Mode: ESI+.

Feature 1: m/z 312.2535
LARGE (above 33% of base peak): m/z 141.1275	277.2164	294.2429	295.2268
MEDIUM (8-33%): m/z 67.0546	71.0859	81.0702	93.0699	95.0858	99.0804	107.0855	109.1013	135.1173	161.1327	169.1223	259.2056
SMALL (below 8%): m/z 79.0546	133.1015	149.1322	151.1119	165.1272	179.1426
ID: Ion formula C18H34NO3+; adduct and structure open. Estimated probability 1.00. Retention time: 524 s.
Assigned peaks: 295.2268 = C18H31O3+ loss of NH3; 294.2429 = C18H32NO2+ loss of H2O; 277.2164 = C18H29O2+ loss of H2O + NH3; 259.2056 = C18H27O+ loss of 2 H2O + NH3; 179.1426 = C12H19O+; 169.1223 = C10H17O2+; 165.1272 = C11H17O+; 161.1327 = C12H17+; 151.1119 = C10H15O+; 149.1322 = C11H17+; 141.1275 = C9H17O+; 135.1173 = C10H15+; 133.1015 = C10H13+; 109.1013 = C8H13+; 107.0855 = C8H11+; 99.0804 = C6H11O+; 95.0858 = C7H11+; 93.0699 = C7H9+; 81.0702 = C6H9+; 79.0546 = C6H7+; 71.0859 = C5H11+; 67.0546 = C5H7+

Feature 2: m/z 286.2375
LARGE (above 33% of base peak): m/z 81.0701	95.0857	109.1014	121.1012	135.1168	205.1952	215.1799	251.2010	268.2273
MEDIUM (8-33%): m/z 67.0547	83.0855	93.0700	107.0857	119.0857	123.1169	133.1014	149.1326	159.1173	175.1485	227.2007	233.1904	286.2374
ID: Ion formula C16H32NO3+; adduct and structure open. Estimated probability 1.00. Retention time: 577 s.
Assigned peaks: 286.2374 = C16H32NO3+ precursor; 268.2273 = C16H30NO2+ loss of H2O; 251.2010 = C16H27O2+ loss of H2O + NH3; 233.1904 = C16H25O+ loss of 2 H2O + NH3; 227.2007 = C14H27O2+ loss of C2H5NO; 215.1799 = C16H23+ loss of H9NO3; 205.1952 = C15H25+ loss of CH7NO3; 175.1485 = C13H19+; 149.1326 = C11H17+; 135.1168 = C10H15+; 133.1014 = C10H13+; 123.1169 = C9H15+; 121.1012 = C9H13+; 119.0857 = C9H11+; 109.1014 = C8H13+; 107.0857 = C8H11+; 95.0857 = C7H11+; 93.0700 = C7H9+; 83.0855 = C6H11+; 81.0701 = C6H9+; 67.0547 = C5H7+

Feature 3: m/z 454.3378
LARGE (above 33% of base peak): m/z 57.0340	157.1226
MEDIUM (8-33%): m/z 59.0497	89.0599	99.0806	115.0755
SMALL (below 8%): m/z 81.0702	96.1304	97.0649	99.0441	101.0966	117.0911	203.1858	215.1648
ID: Likely formula C22H44O8 ([M+NH4]+, ion C22H48NO8+). Likely class: Organooxygen compounds. Estimated probability 0.92. Retention time: 572 s.
Assigned peaks: 157.1226 = C9H17O2+; 117.0911 = C6H13O2+; 115.0755 = C6H11O2+; 101.0966 = C6H13O+; 99.0806 = C6H11O+; 97.0649 = C6H9O+; 89.0599 = C4H9O2+; 81.0702 = C6H9+; 59.0497 = C3H7O+; 57.0340 = C3H5O+

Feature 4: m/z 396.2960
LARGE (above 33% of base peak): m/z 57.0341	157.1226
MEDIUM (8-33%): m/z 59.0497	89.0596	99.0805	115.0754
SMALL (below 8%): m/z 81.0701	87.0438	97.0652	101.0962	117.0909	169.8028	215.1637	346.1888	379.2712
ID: Likely formula C19H38O7 ([M+NH4]+, ion C19H42NO7+). Estimated probability 0.98. Retention time: 524 s.
Assigned peaks: 157.1226 = C9H17O2+; 115.0754 = C6H11O2+; 99.0805 = C6H11O+; 89.0596 = C4H9O2+; 81.0701 = C6H9+; 59.0497 = C3H7O+; 57.0341 = C3H5O+
Possible structures for C19H38O7 [M+NH4]+ (probability): C=CCOCC(C)OCC(C)OCC(C)OCC(C)OCCOCCO (in silico): 11%; C=CCOCC(C)OCC(C)OCC(C)OCC(C)OCC(O)COC (in silico): 8%; not listed: 81%

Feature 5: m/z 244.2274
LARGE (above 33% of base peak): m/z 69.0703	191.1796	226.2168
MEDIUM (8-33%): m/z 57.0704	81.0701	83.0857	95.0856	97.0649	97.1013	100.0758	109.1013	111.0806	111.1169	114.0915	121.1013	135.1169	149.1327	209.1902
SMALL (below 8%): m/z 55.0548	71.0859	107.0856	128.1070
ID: Ion formula C14H30NO2+; adduct and structure open. Estimated probability 1.00. Retention time: 572 s.
Assigned peaks: 226.2168 = C14H28NO+ loss of H2O; 209.1902 = C14H25O+ loss of H2O + NH3; 191.1796 = C14H23+ loss of 2 H2O + NH3; 149.1327 = C11H17+ loss of C3H13NO2; 128.1070 = C7H14NO+; 121.1013 = C9H13+; 114.0915 = C6H12NO+; 111.1169 = C8H15+; 111.0806 = C7H11O+; 109.1013 = C8H13+; 107.0856 = C8H11+; 100.0758 = C5H10NO+; 97.1013 = C7H13+; 97.0649 = C6H9O+; 95.0856 = C7H11+; 83.0857 = C6H11+; 81.0701 = C6H9+; 71.0859 = C5H11+; 69.0703 = C5H9+; 57.0704 = C4H9+; 55.0548 = C4H7+

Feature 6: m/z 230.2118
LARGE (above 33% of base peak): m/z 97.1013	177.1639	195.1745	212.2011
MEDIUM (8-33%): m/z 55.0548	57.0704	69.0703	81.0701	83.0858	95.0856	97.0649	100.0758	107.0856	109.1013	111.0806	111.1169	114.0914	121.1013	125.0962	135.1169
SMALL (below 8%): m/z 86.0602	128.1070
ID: Likely formula C13H27NO2 ([M+H]+, ion C13H28NO2+). Likely class: Fatty Acyls. Estimated probability 0.81. Retention time: 525 s.
Assigned peaks: 212.2011 = C13H26NO+ loss of H2O; 195.1745 = C13H23O+ loss of H2O + NH3; 177.1639 = C13H21+ loss of 2 H2O + NH3; 135.1169 = C10H15+ loss of C3H13NO2; 128.1070 = C7H14NO+; 125.0962 = C8H13O+; 121.1013 = C9H13+; 114.0914 = C6H12NO+; 111.1169 = C8H15+; 111.0806 = C7H11O+; 109.1013 = C8H13+; 107.0856 = C8H11+; 100.0758 = C5H10NO+; 97.1013 = C7H13+; 97.0649 = C6H9O+; 95.0856 = C7H11+; 86.0602 = C4H8NO+; 83.0858 = C6H11+; 81.0701 = C6H9+; 69.0703 = C5H9+; 57.0704 = C4H9+; 55.0548 = C4H7+
Possible structures for C13H27NO2 [M+H]+ (probability): NC(=O)CCCCCCCCCCCCO (in silico): 7%; 13-amino-tridecanoic acid, NCCCCCCCCCCCCC(=O)O: 5%; 12-aminotridecanoic acid, CC(N)CCCCCCCCCCC(=O)O: 5%; not listed: 83%

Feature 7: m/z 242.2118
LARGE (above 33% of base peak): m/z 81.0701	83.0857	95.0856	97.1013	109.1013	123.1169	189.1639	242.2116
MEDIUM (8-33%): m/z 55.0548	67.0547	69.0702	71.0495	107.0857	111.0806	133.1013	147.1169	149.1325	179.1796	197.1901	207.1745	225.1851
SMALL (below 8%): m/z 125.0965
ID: Ion formula C14H28NO2+; adduct and structure open. Estimated probability 1.00. Retention time: 585 s.
Assigned peaks: 242.2116 = C14H28NO2+ precursor; 225.1851 = C14H25O2+ loss of NH3; 207.1745 = C14H23O+ loss of H2O + NH3; 197.1901 = C13H25O+ loss of CH3NO; 189.1639 = C14H21+ loss of 2 H2O + NH3; 179.1796 = C13H23+ loss of CH5NO2; 149.1325 = C11H17+ loss of C3H11NO2; 147.1169 = C11H15+ loss of C3H13NO2; 133.1013 = C10H13+; 125.0965 = C8H13O+; 123.1169 = C9H15+; 111.0806 = C7H11O+; 109.1013 = C8H13+; 107.0857 = C8H11+; 97.1013 = C7H13+; 95.0856 = C7H11+; 83.0857 = C6H11+; 81.0701 = C6H9+; 71.0495 = C4H7O+; 69.0702 = C5H9+; 67.0547 = C5H7+; 55.0548 = C4H7+

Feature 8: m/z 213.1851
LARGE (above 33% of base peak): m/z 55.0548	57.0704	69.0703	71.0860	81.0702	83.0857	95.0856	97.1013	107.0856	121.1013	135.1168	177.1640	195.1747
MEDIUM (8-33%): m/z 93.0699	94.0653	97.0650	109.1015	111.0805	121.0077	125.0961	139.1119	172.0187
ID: Ion formula C13H25O2+; adduct and structure open. Estimated probability 1.00. Retention time: 582 s.
Assigned peaks: 195.1747 = C13H23O+ loss of H2O; 177.1640 = C13H21+ loss of 2 H2O; 139.1119 = C9H15O+ loss of C4H10O; 135.1168 = C10H15+ loss of C3H10O2; 125.0961 = C8H13O+ loss of C5H12O; 111.0805 = C7H11O+; 109.1015 = C8H13+; 107.0856 = C8H11+; 97.1013 = C7H13+; 97.0650 = C6H9O+; 95.0856 = C7H11+; 93.0699 = C7H9+; 83.0857 = C6H11+; 81.0702 = C6H9+; 71.0860 = C5H11+; 69.0703 = C5H9+; 57.0704 = C4H9+; 55.0548 = C4H7+
Possible structures (probability): 13-Hydroxytridecanoic acid, O=C(O)CCCCCCCCCCCCO as [M+H-H2O]+: 4%; delta-Tridecalactone, CCCCCCCCC1CCCC(=O)O1 as [M+H]+: 4%; 8-hydroxytridecanoic acid, CCCCCC(O)CCCCCCC(=O)O as [M+H-H2O]+: 3%; not listed: 89%

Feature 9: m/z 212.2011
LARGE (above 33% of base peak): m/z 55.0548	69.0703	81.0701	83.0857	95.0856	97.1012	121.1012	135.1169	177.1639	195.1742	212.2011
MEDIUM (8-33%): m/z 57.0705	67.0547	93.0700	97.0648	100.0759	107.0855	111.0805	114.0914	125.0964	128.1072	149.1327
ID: Ion formula C13H26NO+; adduct and structure open. Estimated probability 1.00. Retention time: 512 s.
Assigned peaks: 212.2011 = C13H26NO+ precursor; 195.1742 = C13H23O+ loss of NH3; 177.1639 = C13H21+ loss of H2O + NH3; 149.1327 = C11H17+ loss of C2H9NO; 135.1169 = C10H15+ loss of C3H11NO; 128.1072 = C7H14NO+ loss of C6H12; 125.0964 = C8H13O+ loss of C5H13N; 114.0914 = C6H12NO+ loss of C7H14; 111.0805 = C7H11O+; 107.0855 = C8H11+; 100.0759 = C5H10NO+; 97.1012 = C7H13+; 97.0648 = C6H9O+; 95.0856 = C7H11+; 93.0700 = C7H9+; 83.0857 = C6H11+; 81.0701 = C6H9+; 69.0703 = C5H9+; 67.0547 = C5H7+; 57.0705 = C4H9+; 55.0548 = C4H7+

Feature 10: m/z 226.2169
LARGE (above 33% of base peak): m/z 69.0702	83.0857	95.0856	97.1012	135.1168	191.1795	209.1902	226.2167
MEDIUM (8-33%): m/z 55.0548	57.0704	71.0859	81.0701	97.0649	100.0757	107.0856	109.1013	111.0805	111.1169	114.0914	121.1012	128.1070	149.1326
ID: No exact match. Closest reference: FA 18:1 amide ([M+H]+ 282.2791), shifted by -56.0626 (-C4H8). Ion C14H28NO+, neutral C14H27NO. Probably C4H8 fewer (shorter chain); the site is not known. Co-elutes with scan 5, which gives this ion as a fragment: possibly formed in the source. Retention time: 572 s.
Assigned peaks: 226.2167 = C14H28NO+ precursor; 209.1902 = C14H25O+ loss of NH3; 191.1795 = C14H23+ loss of H2O + NH3; 149.1326 = C11H17+ loss of C3H11NO; 128.1070 = C7H14NO+ loss of C7H14; 121.1012 = C9H13+; 114.0914 = C6H12NO+; 111.1169 = C8H15+; 111.0805 = C7H11O+; 109.1013 = C8H13+; 107.0856 = C8H11+; 100.0757 = C5H10NO+; 97.1012 = C7H13+; 97.0649 = C6H9O+; 95.0856 = C7H11+; 83.0857 = C6H11+; 81.0701 = C6H9+; 71.0859 = C5H11+; 69.0702 = C5H9+; 57.0704 = C4H9+; 55.0548 = C4H7+

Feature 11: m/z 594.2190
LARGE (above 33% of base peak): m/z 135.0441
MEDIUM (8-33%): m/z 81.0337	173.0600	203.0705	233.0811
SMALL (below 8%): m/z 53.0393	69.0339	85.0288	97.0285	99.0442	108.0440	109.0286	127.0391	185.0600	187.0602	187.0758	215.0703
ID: Likely formula C28H32O13 ([M+NH4]+, ion C28H36NO13+). Estimated probability 0.95. Retention time: 544 s.
Assigned peaks: 233.0811 = C13H13O4+; 215.0703 = C13H11O3+; 203.0705 = C12H11O3+; 187.0602 = C8H11O5+; 185.0600 = C12H9O2+; 173.0600 = C11H9O2+; 135.0441 = C8H7O2+; 127.0391 = C6H7O3+; 109.0286 = C6H5O2+; 81.0337 = C5H5O+

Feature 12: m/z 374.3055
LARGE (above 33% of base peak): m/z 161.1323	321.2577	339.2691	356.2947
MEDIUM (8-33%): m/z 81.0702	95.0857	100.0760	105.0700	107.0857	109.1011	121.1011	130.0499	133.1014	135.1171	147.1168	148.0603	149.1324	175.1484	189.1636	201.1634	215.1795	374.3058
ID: Level 3: related to the [M+H-H2O]+ ion of ChenoDeoxyCholic acid, CC(CCC(=O)O)C1CCC2C3C(O)CC4CC(O)CCC4(C)C3CCC12C, with +HN -O (-0.9840 Da). Ion formula C24H40NO2+. Treat the relationship as a lead only. Retention time: 561 s.
Assigned peaks: 374.3058 = C24H40NO2+ precursor; 356.2947 = C24H38NO+ loss of H2O; 339.2691 = C24H35O+ loss of H2O + NH3; 321.2577 = C24H33+ loss of 2 H2O + NH3; 215.1795 = C16H23+; 201.1634 = C15H21+; 189.1636 = C14H21+; 175.1484 = C13H19+; 161.1323 = C12H17+; 149.1324 = C11H17+; 147.1168 = C11H15+; 135.1171 = C10H15+; 133.1014 = C10H13+; 121.1011 = C9H13+; 109.1011 = C8H13+; 107.0857 = C8H11+; 105.0700 = C8H9+; 100.0760 = C5H10NO+; 95.0857 = C7H11+; 81.0702 = C6H9+

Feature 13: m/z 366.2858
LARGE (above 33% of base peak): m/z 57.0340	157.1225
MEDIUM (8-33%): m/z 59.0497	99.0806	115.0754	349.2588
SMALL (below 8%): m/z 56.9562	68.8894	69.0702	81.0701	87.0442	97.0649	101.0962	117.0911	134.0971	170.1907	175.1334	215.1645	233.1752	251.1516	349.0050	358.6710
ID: Likely formula C18H36O6 ([M+NH4]+, ion C18H40NO6+). Estimated probability 0.98. Retention time: 565 s.
Assigned peaks: 349.2588 = C18H37O6+ loss of NH3; 175.1334 = C9H19O3+; 157.1225 = C9H17O2+; 117.0911 = C6H13O2+; 115.0754 = C6H11O2+; 101.0962 = C6H13O+; 99.0806 = C6H11O+; 81.0701 = C6H9+; 59.0497 = C3H7O+; 57.0340 = C3H5O+
Possible structures for C18H36O6 [M+NH4]+ (probability): C=CCOCC(C)OCC(C)OCC(C)OCC(C)OCC(C)O: 38%; C=CCOC(C)COC(C)COC(C)COC(C)COC(C)CO: 17%; CC1COC(C)COC(C)COC(C)COC(C)COC(C)CO1: 16%; not listed: 29%

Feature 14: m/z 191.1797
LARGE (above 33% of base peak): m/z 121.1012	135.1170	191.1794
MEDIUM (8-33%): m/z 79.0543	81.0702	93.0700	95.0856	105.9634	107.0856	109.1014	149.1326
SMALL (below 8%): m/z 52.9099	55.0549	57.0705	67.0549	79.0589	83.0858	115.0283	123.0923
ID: Ion formula C14H23+; adduct and structure open. May be an in-source fragment. Estimated probability 1.00. May be an in-source fragment of scan 10. Retention time: 574 s.
Assigned peaks: 191.1794 = C14H23+ precursor; 149.1326 = C11H17+ loss of C3H6; 135.1170 = C10H15+ loss of C4H8; 121.1012 = C9H13+ loss of C5H10; 109.1014 = C8H13+ loss of C6H10; 107.0856 = C8H11+ loss of C6H12; 95.0856 = C7H11+ loss of C7H12; 93.0700 = C7H9+ loss of C7H14; 83.0858 = C6H11+; 81.0702 = C6H9+; 79.0543 = C6H7+; 67.0549 = C5H7+; 57.0705 = C4H9+; 55.0549 = C4H7+

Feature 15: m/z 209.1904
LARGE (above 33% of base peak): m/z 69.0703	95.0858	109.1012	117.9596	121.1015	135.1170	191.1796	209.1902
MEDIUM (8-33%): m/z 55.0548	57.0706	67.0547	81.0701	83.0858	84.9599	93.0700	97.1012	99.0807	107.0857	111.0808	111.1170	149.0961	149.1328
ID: Ion formula C14H25O+; adduct and structure open. Estimated probability 1.00. Possibly an in-source product of scan 10. Retention time: 572 s.
Assigned peaks: 209.1902 = C14H25O+ precursor; 191.1796 = C14H23+ loss of H2O; 149.1328 = C11H17+ loss of C3H8O; 135.1170 = C10H15+ loss of C4H10O; 121.1015 = C9H13+ loss of C5H12O; 111.1170 = C8H15+ loss of C6H10O; 111.0808 = C7H11O+ loss of C7H14; 109.1012 = C8H13+; 107.0857 = C8H11+; 99.0807 = C6H11O+; 97.1012 = C7H13+; 95.0858 = C7H11+; 93.0700 = C7H9+; 83.0858 = C6H11+; 81.0701 = C6H9+; 69.0703 = C5H9+; 67.0547 = C5H7+; 57.0706 = C4H9+; 55.0548 = C4H7+

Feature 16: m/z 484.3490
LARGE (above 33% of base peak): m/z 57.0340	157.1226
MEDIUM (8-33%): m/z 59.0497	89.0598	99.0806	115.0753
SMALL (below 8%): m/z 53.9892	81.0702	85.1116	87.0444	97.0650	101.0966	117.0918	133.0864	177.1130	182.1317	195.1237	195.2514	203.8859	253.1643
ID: Likely formula C23H46O9 ([M+NH4]+, ion C23H50NO9+). Likely class: Organooxygen compounds. Estimated probability 0.96. Retention time: 537 s.
Assigned peaks: 195.1237 = C8H19O5+; 177.1130 = C8H17O4+; 157.1226 = C9H17O2+; 133.0864 = C6H13O3+; 117.0918 = C6H13O2+; 115.0753 = C6H11O2+; 99.0806 = C6H11O+; 89.0598 = C4H9O2+; 81.0702 = C6H9+; 59.0497 = C3H7O+; 57.0340 = C3H5O+
Possible structures for C23H46O9 [M+NH4]+ (probability): C=CCOCC(C)OCC(C)OCC(C)OCC(C)OCCOCCOCCOCCO (in silico): 15%; not listed: 85%

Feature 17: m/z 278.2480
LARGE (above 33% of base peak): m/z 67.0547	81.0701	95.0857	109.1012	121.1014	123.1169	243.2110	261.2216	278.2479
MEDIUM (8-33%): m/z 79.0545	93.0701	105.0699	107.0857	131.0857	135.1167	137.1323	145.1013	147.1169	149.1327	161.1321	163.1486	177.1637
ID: Ion formula C18H32NO+; adduct and structure open. Estimated probability 0.98. Retention time: 567 s.
Assigned peaks: 278.2479 = C18H32NO+ precursor; 261.2216 = C18H29O+ loss of NH3; 243.2110 = C18H27+ loss of H2O + NH3; 177.1637 = C13H21+; 163.1486 = C12H19+; 161.1321 = C12H17+; 149.1327 = C11H17+; 147.1169 = C11H15+; 145.1013 = C11H13+; 137.1323 = C10H17+; 135.1167 = C10H15+; 131.0857 = C10H11+; 123.1169 = C9H15+; 121.1014 = C9H13+; 109.1012 = C8H13+; 107.0857 = C8H11+; 105.0699 = C8H9+; 95.0857 = C7H11+; 93.0701 = C7H9+; 81.0701 = C6H9+; 79.0545 = C6H7+; 67.0547 = C5H7+

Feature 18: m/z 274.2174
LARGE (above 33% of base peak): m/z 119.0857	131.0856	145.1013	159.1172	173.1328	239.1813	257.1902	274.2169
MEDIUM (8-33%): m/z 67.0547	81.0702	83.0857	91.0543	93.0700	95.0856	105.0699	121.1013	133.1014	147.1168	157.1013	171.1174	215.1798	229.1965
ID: Ion formula C18H28NO+; adduct and structure open. Estimated probability 0.99. Retention time: 541 s.
Assigned peaks: 274.2169 = C18H28NO+ precursor; 257.1902 = C18H25O+ loss of NH3; 215.1798 = C16H23+ loss of C2H5NO; 173.1328 = C13H17+; 171.1174 = C13H15+; 159.1172 = C12H15+; 157.1013 = C12H13+; 147.1168 = C11H15+; 145.1013 = C11H13+; 133.1014 = C10H13+; 131.0856 = C10H11+; 121.1013 = C9H13+; 119.0857 = C9H11+; 105.0699 = C8H9+; 95.0856 = C7H11+; 93.0700 = C7H9+; 91.0543 = C7H7+; 83.0857 = C6H11+; 81.0702 = C6H9+; 67.0547 = C5H7+

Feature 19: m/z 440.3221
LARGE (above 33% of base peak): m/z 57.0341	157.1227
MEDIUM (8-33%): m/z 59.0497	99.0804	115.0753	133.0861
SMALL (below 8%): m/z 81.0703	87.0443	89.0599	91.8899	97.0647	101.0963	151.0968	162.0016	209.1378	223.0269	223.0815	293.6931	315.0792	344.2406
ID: Likely formula C21H42O8 ([M+NH4]+, ion C21H46NO8+). Estimated probability 0.95. Retention time: 530 s.
Assigned peaks: 157.1227 = C9H17O2+; 133.0861 = C6H13O3+; 115.0753 = C6H11O2+; 101.0963 = C6H13O+; 99.0804 = C6H11O+; 97.0647 = C6H9O+; 89.0599 = C4H9O2+; 81.0703 = C6H9+; 59.0497 = C3H7O+; 57.0341 = C3H5O+
Possible structures for C21H42O8 [M+NH4]+ (probability): C=CCOCC(C)OCC(C)OCC(C)OCC(C)OCCOCCOCCO (in silico): 18%; C=C(C)OCC(C)OCC(C)OCC(C)OCC(C)OCCOCCOCCO (in silico): 3%; not listed: 79%

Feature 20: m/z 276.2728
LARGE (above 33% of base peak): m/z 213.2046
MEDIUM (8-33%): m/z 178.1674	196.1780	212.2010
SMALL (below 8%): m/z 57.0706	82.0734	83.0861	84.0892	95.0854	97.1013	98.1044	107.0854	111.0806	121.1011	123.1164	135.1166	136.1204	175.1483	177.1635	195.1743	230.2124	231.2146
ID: Unassigned. Retention time: 526 s.

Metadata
Organism or sample type: Bacteroides thetaiotaomicron
Instrument: Q Exactive
Method: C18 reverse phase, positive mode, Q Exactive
Extract: C18 SPE, methanol-water (1:1)
Strain: VPI-5482
Treatment: Buns extract
Medium: PSB
Time: 0 h
Study: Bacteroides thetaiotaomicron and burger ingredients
